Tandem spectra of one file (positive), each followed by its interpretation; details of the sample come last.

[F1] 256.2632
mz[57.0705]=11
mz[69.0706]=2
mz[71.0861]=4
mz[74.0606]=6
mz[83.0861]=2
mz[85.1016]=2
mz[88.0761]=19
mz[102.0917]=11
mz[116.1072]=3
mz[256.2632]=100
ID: Ion formula C16H34NO+; adduct and structure open. May be an in-source fragment. Retention time: 607 s.
Peak formulas, by exact mass: 256.2632: C16H34NO+ precursor; 116.1072: C6H14NO+; 102.0917: C5H12NO+; 88.0761: C4H10NO+; 85.1016: C6H13+; 83.0861: C6H11+; 74.0606: C3H8NO+; 71.0861: C5H11+; 69.0706: C5H9+; 57.0705: C4H9+

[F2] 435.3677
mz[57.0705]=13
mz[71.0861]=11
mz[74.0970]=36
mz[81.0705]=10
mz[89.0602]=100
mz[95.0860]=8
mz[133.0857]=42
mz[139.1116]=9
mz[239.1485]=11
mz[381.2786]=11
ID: Likely formula C24H50O6 ([M+H]+, ion C24H51O6+). Likely class: Organooxygen compounds. Retention time: 609 s.
Peak formulas, by exact mass: 239.1485: C10H23O6+; 139.1116: C9H15O+; 95.0860: C7H11+; 81.0705: C6H9+; 71.0861: C5H11+; 57.0705: C4H9+
Chance of each structure for C24H50O6 [M+H]+: 52% CCCCCCCCCCCCCCOCCOCCOCCOCCOCCO; 3% CCCCCCCCCCCCC(C)OCCOCCOCCOCCOCCO (in silico); 45% none of these

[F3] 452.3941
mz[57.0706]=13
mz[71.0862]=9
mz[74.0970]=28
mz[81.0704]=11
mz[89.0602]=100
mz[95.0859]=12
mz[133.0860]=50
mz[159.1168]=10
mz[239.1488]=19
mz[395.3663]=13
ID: Ion formula C24H54NO6+; adduct and structure open. Likely class: Organooxygen compounds. Retention time: 611 s.
Peak formulas, by exact mass: 239.1488: C10H23O6+; 159.1168: C12H15+; 95.0859: C7H11+; 81.0704: C6H9+; 71.0862: C5H11+; 57.0706: C4H9+

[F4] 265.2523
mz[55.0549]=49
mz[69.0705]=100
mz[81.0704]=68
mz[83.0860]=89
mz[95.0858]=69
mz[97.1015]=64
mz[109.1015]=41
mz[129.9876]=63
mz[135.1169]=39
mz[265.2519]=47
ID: Likely formula C18H34O2 ([M+H-H2O]+, ion C18H33O+). Retention time: 611 s.
Peak formulas, by exact mass: 265.2519: C18H33O+ precursor; 135.1169: C10H15+; 109.1015: C8H13+; 97.1015: C7H13+; 95.0858: C7H11+; 83.0860: C6H11+; 81.0704: C6H9+; 69.0705: C5H9+; 55.0549: C4H7+

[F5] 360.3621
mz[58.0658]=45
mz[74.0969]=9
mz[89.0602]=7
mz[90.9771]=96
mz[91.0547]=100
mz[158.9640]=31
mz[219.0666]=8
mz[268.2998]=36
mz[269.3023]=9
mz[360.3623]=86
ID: Cetalkonium, CCCCCCCCCCCCCCCC[N+](C)(C)Cc1ccccc1 or a close isomer (C25H46N, [M]+). Likely class: Benzene and substituted derivatives. Retention time: 611 s.
Peak formulas, by exact mass: 360.3623: C25H46N+ precursor; 268.2998: C18H38N+ (loss of C7H8); 91.0547: C7H7+; 74.0969: C4H12N+; 58.0658: C3H8N+
Chance of each structure for C25H46N [M]+: 48% Cetalkonium, CCCCCCCCCCCCCCCC[N+](C)(C)Cc1ccccc1; 52% none of these

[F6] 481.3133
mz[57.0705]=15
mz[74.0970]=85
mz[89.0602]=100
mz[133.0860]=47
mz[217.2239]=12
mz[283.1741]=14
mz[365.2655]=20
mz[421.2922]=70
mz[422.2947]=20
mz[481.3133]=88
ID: Likely formula C25H46O7 ([M+Na]+, ion C25H46NaO7+). Retention time: 612 s.
Peak formulas, by exact mass: 481.3133: C25H46NaO7+ precursor; 421.2922: C23H42NaO5+ (loss of C2H4O2); 57.0705: C4H9+

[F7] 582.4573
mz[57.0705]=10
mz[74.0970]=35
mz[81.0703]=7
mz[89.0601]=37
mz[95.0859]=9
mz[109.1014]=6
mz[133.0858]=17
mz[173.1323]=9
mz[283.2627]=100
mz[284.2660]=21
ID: Ion formula C30H64NO9+; adduct and structure open. Retention time: 621 s.
Peak formulas, by exact mass: 283.2627: C18H35O2+; 173.1323: C13H17+; 109.1014: C8H13+; 95.0859: C7H11+; 89.0601: C4H9O2+; 81.0703: C6H9+; 57.0705: C4H9+

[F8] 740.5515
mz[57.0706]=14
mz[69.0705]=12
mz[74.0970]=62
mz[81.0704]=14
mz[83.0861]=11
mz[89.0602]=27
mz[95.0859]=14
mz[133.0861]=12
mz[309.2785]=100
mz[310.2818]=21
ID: Ion formula C38H78NO12+; adduct and structure open. Retention time: 622 s.
Peak formulas, by exact mass: 309.2785: C20H37O2+; 95.0859: C7H11+; 89.0602: C4H9O2+; 83.0861: C6H11+; 81.0704: C6H9+; 69.0705: C5H9+; 57.0706: C4H9+

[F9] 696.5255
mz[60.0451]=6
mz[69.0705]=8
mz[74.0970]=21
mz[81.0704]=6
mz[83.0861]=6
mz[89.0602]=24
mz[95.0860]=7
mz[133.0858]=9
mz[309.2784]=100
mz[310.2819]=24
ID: Ion formula C36H74NO11+; adduct and structure open. Retention time: 623 s.
Peak formulas, by exact mass: 309.2784: C20H37O2+; 95.0860: C7H11+; 89.0602: C4H9O2+; 83.0861: C6H11+; 81.0704: C6H9+; 69.0705: C5H9+

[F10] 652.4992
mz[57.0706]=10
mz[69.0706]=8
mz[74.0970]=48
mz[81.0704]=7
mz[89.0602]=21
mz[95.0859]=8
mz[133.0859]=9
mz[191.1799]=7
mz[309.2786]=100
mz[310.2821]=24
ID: Ion formula C34H70NO10+; adduct and structure open. Likely class: Fatty Acyls. Retention time: 624 s.
Peak formulas, by exact mass: 309.2786: C20H37O2+; 191.1799: C14H23+; 95.0859: C7H11+; 81.0704: C6H9+; 69.0706: C5H9+; 57.0706: C4H9+

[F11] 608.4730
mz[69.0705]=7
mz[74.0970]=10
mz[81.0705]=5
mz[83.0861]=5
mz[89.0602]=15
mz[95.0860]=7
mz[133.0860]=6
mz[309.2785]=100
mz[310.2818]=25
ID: Likely formula C32H62O9 ([M+NH4]+, ion C32H66NO9+). Likely class: Fatty Acyls. Retention time: 625 s.
Peak formulas, by exact mass: 309.2785: C20H37O2+; 95.0860: C7H11+; 83.0861: C6H11+; 81.0705: C6H9+; 69.0705: C5H9+
Chance of each structure for C32H62O9 [M+NH4]+: 17% CCCCCCCCC=CCCCCCCCC(=O)OCCOCCOCCOCCOCCOCCOCCO (in silico); 83% none of these

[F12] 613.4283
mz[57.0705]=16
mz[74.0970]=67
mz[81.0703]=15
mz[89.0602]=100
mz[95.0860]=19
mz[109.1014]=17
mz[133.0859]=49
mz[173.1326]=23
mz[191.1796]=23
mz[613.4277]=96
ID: Likely formula C32H62O9 ([M+Na]+, ion C32H62NaO9+). Another ion of the same compound would help confirm this. Retention time: 625 s.
Peak formulas, by exact mass: 613.4277: C32H62NaO9+ precursor; 191.1796: C14H23+; 173.1326: C13H17+; 109.1014: C8H13+; 95.0860: C7H11+; 81.0703: C6H9+; 57.0705: C4H9+

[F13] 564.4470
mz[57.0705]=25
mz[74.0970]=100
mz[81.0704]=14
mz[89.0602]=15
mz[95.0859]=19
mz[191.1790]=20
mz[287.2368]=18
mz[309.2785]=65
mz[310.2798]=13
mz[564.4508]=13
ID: Ion formula C30H62NO8+; adduct and structure open. Retention time: 627 s.
Peak formulas, by exact mass: 564.4508: C30H62NO8+ precursor; 309.2785: C20H37O2+; 287.2368: C20H31O+; 191.1790: C14H23+; 95.0859: C7H11+; 81.0704: C6H9+; 57.0705: C4H9+

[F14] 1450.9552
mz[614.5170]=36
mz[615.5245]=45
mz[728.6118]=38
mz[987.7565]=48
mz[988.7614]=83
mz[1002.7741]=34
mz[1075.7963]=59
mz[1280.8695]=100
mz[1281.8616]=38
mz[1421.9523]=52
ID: No confident match or formula. Retention time: 630 s.

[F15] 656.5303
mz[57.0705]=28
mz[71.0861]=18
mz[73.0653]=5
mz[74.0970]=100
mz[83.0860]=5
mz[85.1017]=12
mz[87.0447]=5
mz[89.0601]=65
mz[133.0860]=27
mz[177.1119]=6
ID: Ion formula C34H74NO10+; adduct and structure open. Likely class: Organooxygen compounds. Retention time: 634 s.
Peak formulas, by exact mass: 87.0447: C4H7O2+; 85.1017: C6H13+; 83.0860: C6H11+; 73.0653: C4H9O+; 71.0861: C5H11+; 57.0705: C4H9+

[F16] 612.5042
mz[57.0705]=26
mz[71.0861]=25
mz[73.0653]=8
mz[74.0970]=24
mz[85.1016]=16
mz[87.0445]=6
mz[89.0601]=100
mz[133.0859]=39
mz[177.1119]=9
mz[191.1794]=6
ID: Ion formula C32H70NO9+; adduct and structure open. Likely class: Organooxygen compounds. Retention time: 634 s.
Peak formulas, by exact mass: 191.1794: C14H23+; 87.0445: C4H7O2+; 85.1016: C6H13+; 73.0653: C4H9O+; 71.0861: C5H11+; 57.0705: C4H9+

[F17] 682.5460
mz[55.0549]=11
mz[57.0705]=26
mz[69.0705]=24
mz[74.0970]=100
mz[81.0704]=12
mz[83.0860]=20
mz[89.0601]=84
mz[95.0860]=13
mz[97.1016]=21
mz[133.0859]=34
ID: Ion formula C36H76NO10+; adduct and structure open. Another ion of the same compound would help confirm this. Retention time: 636 s.
Peak formulas, by exact mass: 97.1016: C7H13+; 95.0860: C7H11+; 83.0860: C6H11+; 81.0704: C6H9+; 74.0970: C4H12N+; 69.0705: C5H9+; 57.0705: C4H9+; 55.0549: C4H7+

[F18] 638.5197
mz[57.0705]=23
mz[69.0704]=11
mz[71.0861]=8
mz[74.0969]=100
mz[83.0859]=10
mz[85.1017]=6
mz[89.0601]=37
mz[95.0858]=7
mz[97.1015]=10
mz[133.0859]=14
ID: Ion formula C34H72NO9+; adduct and structure open. Likely class: Organooxygen compounds. Retention time: 637 s.
Peak formulas, by exact mass: 97.1015: C7H13+; 95.0858: C7H11+; 85.1017: C6H13+; 83.0859: C6H11+; 71.0861: C5H11+; 69.0704: C5H9+; 57.0705: C4H9+

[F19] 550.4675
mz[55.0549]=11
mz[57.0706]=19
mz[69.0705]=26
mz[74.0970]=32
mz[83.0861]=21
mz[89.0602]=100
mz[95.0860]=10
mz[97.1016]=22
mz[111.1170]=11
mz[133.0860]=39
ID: Ion formula C30H64NO7+; adduct and structure open. Likely class: Organooxygen compounds. Retention time: 639 s.
Peak formulas, by exact mass: 111.1170: C8H15+; 97.1016: C7H13+; 95.0860: C7H11+; 83.0861: C6H11+; 69.0705: C5H9+; 57.0706: C4H9+; 55.0549: C4H7+

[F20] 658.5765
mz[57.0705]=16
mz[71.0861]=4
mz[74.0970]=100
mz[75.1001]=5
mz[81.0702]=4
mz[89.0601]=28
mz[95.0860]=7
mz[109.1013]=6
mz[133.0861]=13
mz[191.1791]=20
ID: Ion formula C42H76NO4+; adduct and structure open. Retention time: 652 s.
Peak formulas, by exact mass: 191.1791: C14H23+; 109.1013: C8H13+; 95.0860: C7H11+; 81.0702: C6H9+; 71.0861: C5H11+; 57.0705: C4H9+

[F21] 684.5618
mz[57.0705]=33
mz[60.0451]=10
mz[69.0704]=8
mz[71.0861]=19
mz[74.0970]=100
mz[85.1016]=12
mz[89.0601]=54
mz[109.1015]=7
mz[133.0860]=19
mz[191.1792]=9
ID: Ion formula C36H78NO10+; adduct and structure open. Retention time: 659 s.
Peak formulas, by exact mass: 191.1792: C14H23+; 109.1015: C8H13+; 85.1016: C6H13+; 71.0861: C5H11+; 69.0704: C5H9+; 57.0705: C4H9+

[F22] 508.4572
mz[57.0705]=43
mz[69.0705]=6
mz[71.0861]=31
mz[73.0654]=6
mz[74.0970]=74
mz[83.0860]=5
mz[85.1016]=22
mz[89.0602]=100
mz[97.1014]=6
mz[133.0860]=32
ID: Ion formula C28H62NO6+; adduct and structure open. Likely class: Organooxygen compounds. Retention time: 662 s.
Peak formulas, by exact mass: 97.1014: C7H13+; 85.1016: C6H13+; 83.0860: C6H11+; 73.0654: C4H9O+; 71.0861: C5H11+; 69.0705: C5H9+; 57.0705: C4H9+

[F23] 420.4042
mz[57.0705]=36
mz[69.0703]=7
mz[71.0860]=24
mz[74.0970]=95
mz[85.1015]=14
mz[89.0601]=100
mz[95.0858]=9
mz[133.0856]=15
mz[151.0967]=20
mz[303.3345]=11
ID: Ion formula C24H54NO4+; adduct and structure open. Likely class: Organooxygen compounds. Retention time: 665 s.
Peak formulas, by exact mass: 151.0967: C6H15O4+; 95.0858: C7H11+; 85.1015: C6H13+; 71.0860: C5H11+; 69.0703: C5H9+; 57.0705: C4H9+

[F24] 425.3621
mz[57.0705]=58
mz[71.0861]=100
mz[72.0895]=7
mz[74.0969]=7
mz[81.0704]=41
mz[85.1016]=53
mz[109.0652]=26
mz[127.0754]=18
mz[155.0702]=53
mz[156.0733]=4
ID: [M+H]+, C26H48O4, CC(C)CCCCCCOC(=O)C1CCCCC1C(=O)OCCCCCCC(C)C, DINCH [level 2]. Retention time: 684 s.
Peak formulas, by exact mass: 155.0702: C8H11O3+; 127.0754: C7H11O2+; 109.0652: C7H9O+; 85.1016: C6H13+; 81.0704: C6H9+; 71.0861: C5H11+; 57.0705: C4H9+

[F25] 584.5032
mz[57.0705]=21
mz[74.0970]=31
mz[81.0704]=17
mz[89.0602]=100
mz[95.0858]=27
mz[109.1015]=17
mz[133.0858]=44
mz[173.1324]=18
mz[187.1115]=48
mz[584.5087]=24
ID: Ion formula C38H66NO3+; adduct and structure open. Another ion of the same compound would help confirm this. Retention time: 696 s.
Peak formulas, by exact mass: 584.5087: C38H66NO3+ precursor; 187.1115: C13H15O+; 173.1324: C13H17+; 109.1015: C8H13+; 95.0858: C7H11+; 81.0704: C6H9+; 74.0970: C4H12N+; 57.0705: C4H9+

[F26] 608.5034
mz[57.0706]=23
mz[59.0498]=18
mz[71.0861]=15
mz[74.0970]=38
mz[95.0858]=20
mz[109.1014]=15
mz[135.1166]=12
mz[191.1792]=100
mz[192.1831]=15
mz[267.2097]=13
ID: Ion formula C40H66NO3+; adduct and structure open. Retention time: 713 s.
Peak formulas, by exact mass: 191.1792: C14H23+; 135.1166: C10H15+; 109.1014: C8H13+; 95.0858: C7H11+; 71.0861: C5H11+; 59.0498: C3H7O+; 57.0706: C4H9+

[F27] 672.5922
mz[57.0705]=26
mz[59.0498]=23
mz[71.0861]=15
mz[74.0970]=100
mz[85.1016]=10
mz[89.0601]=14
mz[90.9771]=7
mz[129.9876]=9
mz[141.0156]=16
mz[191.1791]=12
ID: Ion formula C43H78NO4+; adduct and structure open. Retention time: 715 s.
Peak formulas, by exact mass: 191.1791: C14H23+; 85.1016: C6H13+; 71.0861: C5H11+; 59.0498: C3H7O+; 57.0705: C4H9+

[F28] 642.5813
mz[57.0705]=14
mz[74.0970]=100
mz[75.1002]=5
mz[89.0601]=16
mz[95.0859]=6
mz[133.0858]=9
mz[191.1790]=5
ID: Ion formula C42H76NO3+; adduct and structure open. Retention time: 715 s.
Peak formulas, by exact mass: 191.1790: C14H23+; 95.0859: C7H11+; 57.0705: C4H9+

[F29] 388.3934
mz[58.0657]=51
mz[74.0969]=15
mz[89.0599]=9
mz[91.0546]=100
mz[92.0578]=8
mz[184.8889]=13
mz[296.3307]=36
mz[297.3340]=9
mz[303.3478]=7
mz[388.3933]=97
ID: N-Benzyldimethylstearyl ammonium, CCCCCCCCCCCCCCCCCC[N+](C)(C)Cc1ccccc1 or a close isomer (C27H50N, [M]+). Likely class: Benzene and substituted derivatives. Retention time: 728 s.
Peak formulas, by exact mass: 388.3933: C27H50N+ precursor; 91.0546: C7H7+; 74.0969: C4H12N+; 58.0657: C3H8N+
Chance of each structure for C27H50N [M]+: 94% N-Benzyldimethylstearyl ammonium, CCCCCCCCCCCCCCCCCC[N+](C)(C)Cc1ccccc1; 6% none of these

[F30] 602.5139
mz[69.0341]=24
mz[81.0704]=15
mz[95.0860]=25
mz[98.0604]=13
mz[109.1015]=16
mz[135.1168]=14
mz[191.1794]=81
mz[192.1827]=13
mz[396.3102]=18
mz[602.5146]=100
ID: Ion formula probably C38H68NO4+. Retention time: 730 s.
Peak formulas, by exact mass: 602.5146: C38H68NO4+ precursor; 191.1794: C14H23+; 135.1168: C10H15+; 109.1015: C8H13+; 98.0604: C5H8NO+; 95.0860: C7H11+; 81.0704: C6H9+; 69.0341: C4H5O+

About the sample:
Source given for the study: environmental samples
Instrument: Q Exactive HF
Preparation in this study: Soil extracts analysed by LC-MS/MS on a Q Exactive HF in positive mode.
Method: positive mode LC-MS/MS, Q Exactive HF
Setting: forest
Material: forest soil
Dataset: Tuebingen Forest Soil Meta-Metabolome
